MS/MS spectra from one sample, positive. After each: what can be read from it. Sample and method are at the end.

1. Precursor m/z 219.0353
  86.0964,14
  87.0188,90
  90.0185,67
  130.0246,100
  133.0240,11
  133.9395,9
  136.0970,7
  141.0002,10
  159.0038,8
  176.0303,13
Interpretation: Likely formula C5H6N4O6 ([M+H]+, ion C5H7N4O6+). Class: Carboxylic acids and derivatives. Observed at 238 s.
Annotated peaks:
- 176.0303: C4H6N3O5+ (HNCO lost)
- 159.0038: C4H3N2O5+ (CH4N2O lost)
- 133.0240: C3H5N2O4+ (C2H2N2O2 lost)
- 130.0246: C3H4N3O3+ (C2H3NO3 lost)
- 90.0185: C2H4NO3+
- 87.0188: C2H3N2O2+
Chance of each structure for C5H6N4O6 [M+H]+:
- 14% NC(=O)NC(=O)NC(=O)NC(=O)C(=O)O (in silico)
- 86% other

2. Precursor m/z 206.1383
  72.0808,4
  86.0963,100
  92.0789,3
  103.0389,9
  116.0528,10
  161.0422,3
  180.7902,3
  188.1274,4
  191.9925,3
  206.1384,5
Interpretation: Likely formula C9H19NO4 ([M+H]+, ion C9H20NO4+). Class: Carboxylic acids and derivatives. Observed at 443 s.
Annotated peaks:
- 206.1384: C9H20NO4+ (precursor)
- 103.0389: C4H7O3+
- 86.0963: C5H12N+
Chance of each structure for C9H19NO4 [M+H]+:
- 7% 2,3-dihydroxypropyl (2S)-2-amino-4-methylpentanoate, CC(C)CC(N)C(=O)OCC(O)CO (in silico)
- 6% CCC(C)C(N)C(=O)OCC(O)CO (in silico)
- 87% other

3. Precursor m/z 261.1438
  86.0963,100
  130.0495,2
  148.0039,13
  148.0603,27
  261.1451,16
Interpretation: C11H20N2O5, [M+H]+: Leu-Glu or an isomer (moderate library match). CC(C)CC(N)C(=O)NC(CCC(=O)O)C(=O)O Could also be Isoleucylglutamate (CCC(C)C(N)C(=O)NC(CCC(=O)O)C(=O)O). (Carboxylic acids and derivatives). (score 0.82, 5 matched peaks). Observed at 429 s.
Annotated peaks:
- 261.1451: C11H21N2O5+ (precursor)
- 148.0603: C5H10NO4+
- 130.0495: C5H8NO3+
- 86.0963: C5H12N+

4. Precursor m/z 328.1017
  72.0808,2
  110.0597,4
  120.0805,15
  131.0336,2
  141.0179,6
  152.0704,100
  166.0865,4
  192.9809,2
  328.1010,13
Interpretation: The ion is C14H18NO8+. Class: Organooxygen compounds. Observed at 437 s.
Annotated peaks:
- 328.1010: C14H18NO8+ (precursor)
- 166.0865: C9H12NO2+
- 152.0704: C8H10NO2+
- 141.0179: C6H5O4+
- 120.0805: C8H10N+
- 110.0597: C6H8NO+

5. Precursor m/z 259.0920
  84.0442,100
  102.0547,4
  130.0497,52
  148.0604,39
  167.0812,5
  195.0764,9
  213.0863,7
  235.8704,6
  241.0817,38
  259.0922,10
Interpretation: The ion is C10H15N2O6+. Class: Carboxylic acids and derivatives. Observed at 335 s.
Annotated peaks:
- 259.0922: C10H15N2O6+ (precursor)
- 241.0817: C10H13N2O5+ (H2O lost)
- 213.0863: C9H13N2O4+ (CH2O2 lost)
- 195.0764: C9H11N2O3+ (CH2O2 + H2O lost)
- 167.0812: C8H11N2O2+ (C2H4O4 lost)
- 148.0604: C5H10NO4+
- 130.0497: C5H8NO3+
- 102.0547: C4H8NO2+
- 84.0442: C4H6NO+

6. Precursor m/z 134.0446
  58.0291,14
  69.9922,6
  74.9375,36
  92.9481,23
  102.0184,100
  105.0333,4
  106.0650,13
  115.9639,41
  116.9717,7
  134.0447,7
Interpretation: Likely formula C4H7NO4 ([M+H]+, ion C4H8NO4+). Class: Carboxylic acids and derivatives. Observed at 438 s.
Annotated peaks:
- 134.0447: C4H8NO4+ (precursor)
- 102.0184: C3H4NO3+ (CH4O lost)
- 69.9922: C2NO2+ (C2H8O2 lost)
- 58.0291: C2H4NO+ (C2H4O3 lost)
Chance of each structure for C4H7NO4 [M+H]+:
- 48% methyl N-methoxycarbonylcarbamate, COC(=O)NC(=O)OC
- 52% other

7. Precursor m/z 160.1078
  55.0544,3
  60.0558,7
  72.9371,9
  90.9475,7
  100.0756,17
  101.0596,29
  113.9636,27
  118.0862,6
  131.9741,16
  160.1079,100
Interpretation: Likely formula C6H13N3O2 ([M+H]+, ion C6H14N3O2+). Observed at 276 s.
Annotated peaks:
- 160.1079: C6H14N3O2+ (precursor)
- 118.0862: C5H12NO2+ (CH2N2 lost)
- 101.0596: C5H9O2+ (CH5N3 lost)
- 100.0756: C5H10NO+ (CH4N2O lost)
- 55.0544: C4H7+
Chance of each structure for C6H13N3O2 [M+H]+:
- 49% delta-guanidinovaleric acid, N=C(N)NCCCCC(=O)O
- 51% other

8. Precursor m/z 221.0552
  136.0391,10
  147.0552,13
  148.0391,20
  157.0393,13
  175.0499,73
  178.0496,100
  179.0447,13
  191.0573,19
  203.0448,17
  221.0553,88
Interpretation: Likely formula C10H8N2O4 ([M+H]+, ion C10H9N2O4+). Observed at 430 s.
Annotated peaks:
- 221.0553: C10H9N2O4+ (precursor)
- 203.0448: C10H7N2O3+ (H2O lost)
- 179.0447: C8H7N2O3+ (C2H2O lost)
- 178.0496: C9H8NO3+ (HNCO lost)
- 175.0499: C9H7N2O2+ (CH2O2 lost)
- 157.0393: C9H5N2O+ (CH2O2 + H2O lost)
- 148.0391: C8H6NO2+ (C2H3NO2 lost)
- 147.0552: C8H7N2O+ (C2H2O3 lost)
- 136.0391: C7H6NO2+ (C3H3NO2 lost)
Chance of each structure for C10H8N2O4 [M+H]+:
- 8% ON=Cc1ccc(-c2ccc(C=NO)o2)o1
- 3% N,8-dihydroxy-4-oxo-1H-quinoline-2-carboxamide, O=C(NO)c1cc(=O)c2cccc(O)c2[nH]1
- 89% other

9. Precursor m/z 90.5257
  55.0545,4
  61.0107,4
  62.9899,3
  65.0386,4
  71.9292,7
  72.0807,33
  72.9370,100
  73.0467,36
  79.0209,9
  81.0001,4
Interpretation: Unknown. Observed at 247 s.

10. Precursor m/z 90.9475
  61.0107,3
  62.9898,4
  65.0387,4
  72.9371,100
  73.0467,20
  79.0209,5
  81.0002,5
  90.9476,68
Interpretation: No annotation. Observed at 337 s.

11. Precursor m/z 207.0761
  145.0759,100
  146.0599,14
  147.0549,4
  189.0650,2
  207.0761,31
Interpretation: Likely formula C10H10N2O3 ([M+H]+, ion C10H11N2O3+). Observed at 432 s.
Annotated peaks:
- 207.0761: C10H11N2O3+ (precursor)
- 147.0549: C8H7N2O+ (C2H4O2 lost)
- 146.0599: C9H8NO+ (CH3NO2 lost)
- 145.0759: C9H9N2+ (CH2O3 lost)

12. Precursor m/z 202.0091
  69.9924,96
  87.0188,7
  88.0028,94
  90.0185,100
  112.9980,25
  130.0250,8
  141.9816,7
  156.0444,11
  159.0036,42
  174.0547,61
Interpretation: The ion is C5H4N3O6+. Observed at 440 s.
Annotated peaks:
- 159.0036: C4H3N2O5+ (HNCO lost)
- 130.0250: C3H4N3O3+ (C2O3 lost)
- 112.9980: C3HN2O3+ (C2H3NO3 lost)
- 90.0185: C2H4NO3+
- 88.0028: C2H2NO3+
- 87.0188: C2H3N2O2+
- 69.9924: C2NO2+

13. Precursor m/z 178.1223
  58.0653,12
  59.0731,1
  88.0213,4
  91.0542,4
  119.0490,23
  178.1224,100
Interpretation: The ion is C11H16NO+. Class: Benzene and substituted derivatives. Observed at 440 s.
Annotated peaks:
- 178.1224: C11H16NO+ (precursor)
- 119.0490: C8H7O+ (C3H9N lost)
- 91.0542: C7H7+ (C4H9NO lost)
- 58.0653: C3H8N+
Chance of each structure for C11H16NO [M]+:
- 34% (3-formylphenyl)methyl-trimethylazanium, C[N+](C)(C)Cc1cccc(C=O)c1
- 27% (2-formylphenyl)methyl-trimethylazanium, C[N+](C)(C)Cc1ccccc1C=O
- 16% trimethyl(phenacyl)azanium, C[N+](C)(C)CC(=O)c1ccccc1
- 4% (4-formylphenyl)methyl-trimethylazanium, C[N+](C)(C)Cc1ccc(C=O)cc1
- 19% other

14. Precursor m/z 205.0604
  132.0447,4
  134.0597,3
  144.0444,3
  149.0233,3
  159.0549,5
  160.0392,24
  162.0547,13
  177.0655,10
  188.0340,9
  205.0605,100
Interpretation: Likely formula C10H8N2O3 ([M+H]+, ion C10H9N2O3+). Observed at 441 s.
Annotated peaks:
- 205.0605: C10H9N2O3+ (precursor)
- 188.0340: C10H6NO3+ (NH3 lost)
- 177.0655: C9H9N2O2+ (CO lost)
- 162.0547: C9H8NO2+ (HNCO lost)
- 160.0392: C9H6NO2+ (CH3NO lost)
- 159.0549: C9H7N2O+ (CH2O2 lost)
- 149.0233: C8H5O3+ (C2H4N2 lost)
- 144.0444: C9H6NO+ (CH3NO2 lost)
- 134.0597: C8H8NO+ (C2HNO2 lost)
- 132.0447: C8H6NO+ (C2H3NO2 lost)

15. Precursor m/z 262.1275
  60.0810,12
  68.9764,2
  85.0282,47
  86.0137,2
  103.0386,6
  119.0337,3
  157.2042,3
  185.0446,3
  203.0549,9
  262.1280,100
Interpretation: CAR 4:1;O2, C11H19NO6, [M+H]+; acylcarnitine by its class-specific fragments. Observed at 229 s.
Annotated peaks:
- 262.1280: C11H20NO6+ (precursor)
- 203.0549: C8H11O6+ (C3H9N lost)
- 185.0446: C8H9O5+ (C3H11NO lost)
- 119.0337: C4H7O4+
- 103.0386: C4H7O3+
- 85.0282: C4H5O2+
- 60.0810: C3H10N+

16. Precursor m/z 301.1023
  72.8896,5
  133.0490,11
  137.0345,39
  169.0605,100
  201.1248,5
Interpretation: The ion is C12H17N2O7+. Observed at 433 s.
Annotated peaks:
- 169.0605: C7H9N2O3+
- 137.0345: C6H5N2O2+
- 133.0490: C5H9O4+

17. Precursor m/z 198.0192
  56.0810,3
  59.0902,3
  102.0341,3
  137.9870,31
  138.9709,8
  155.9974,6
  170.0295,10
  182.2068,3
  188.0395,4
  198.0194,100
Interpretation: Not annotated. Observed at 197 s.

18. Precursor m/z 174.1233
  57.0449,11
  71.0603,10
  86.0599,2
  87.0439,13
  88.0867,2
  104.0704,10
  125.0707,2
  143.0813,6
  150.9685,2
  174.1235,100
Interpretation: Likely formula C7H15N3O2 ([M+H]+, ion C7H16N3O2+). Class: Carboxylic acids and derivatives. Observed at 426 s.
Annotated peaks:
- 174.1235: C7H16N3O2+ (precursor)
- 143.0813: C6H11N2O2+ (CH5N lost)
- 125.0707: C6H9N2O+ (CH7NO lost)
- 104.0704: C4H10NO2+ (C3H6N2 lost)
- 88.0867: C3H10N3+ (C4H6O2 lost)
- 87.0439: C4H7O2+ (C3H9N3 lost)
- 86.0599: C4H8NO+ (C3H8N2O lost)
- 71.0603: C3H7N2+
- 57.0449: C2H5N2+
Chance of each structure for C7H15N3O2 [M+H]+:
- 21% CN=C(NC)NCCCC(=O)O (in silico)
- 79% other

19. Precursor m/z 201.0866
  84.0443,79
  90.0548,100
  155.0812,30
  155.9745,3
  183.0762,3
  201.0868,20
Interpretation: The ion is C8H13N2O4+. Observed at 369 s.
Annotated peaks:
- 201.0868: C8H13N2O4+ (precursor)
- 155.0812: C7H11N2O2+ (CH2O2 lost)
- 90.0548: C3H8NO2+
- 84.0443: C4H6NO+

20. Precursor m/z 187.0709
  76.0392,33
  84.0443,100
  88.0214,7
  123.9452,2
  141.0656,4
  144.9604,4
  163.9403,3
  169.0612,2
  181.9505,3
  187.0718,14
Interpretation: The ion is C7H11N2O4+. Class: Carboxylic acids and derivatives. Observed at 184 s.
Annotated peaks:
- 187.0718: C7H11N2O4+ (precursor)
- 84.0443: C4H6NO+
- 76.0392: C2H6NO2+
Chance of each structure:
- 28% NC(CCC(=O)O)C(=O)NCC(=O)O as [M+H-H2O]+
- 19% Pyroglutamylglycine, O=C(O)CNC(=O)C1CCC(O)=N1 as [M+H]+
- 53% other

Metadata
Species: Homo sapiens
Method: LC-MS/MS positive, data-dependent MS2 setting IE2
Material: serum
Title: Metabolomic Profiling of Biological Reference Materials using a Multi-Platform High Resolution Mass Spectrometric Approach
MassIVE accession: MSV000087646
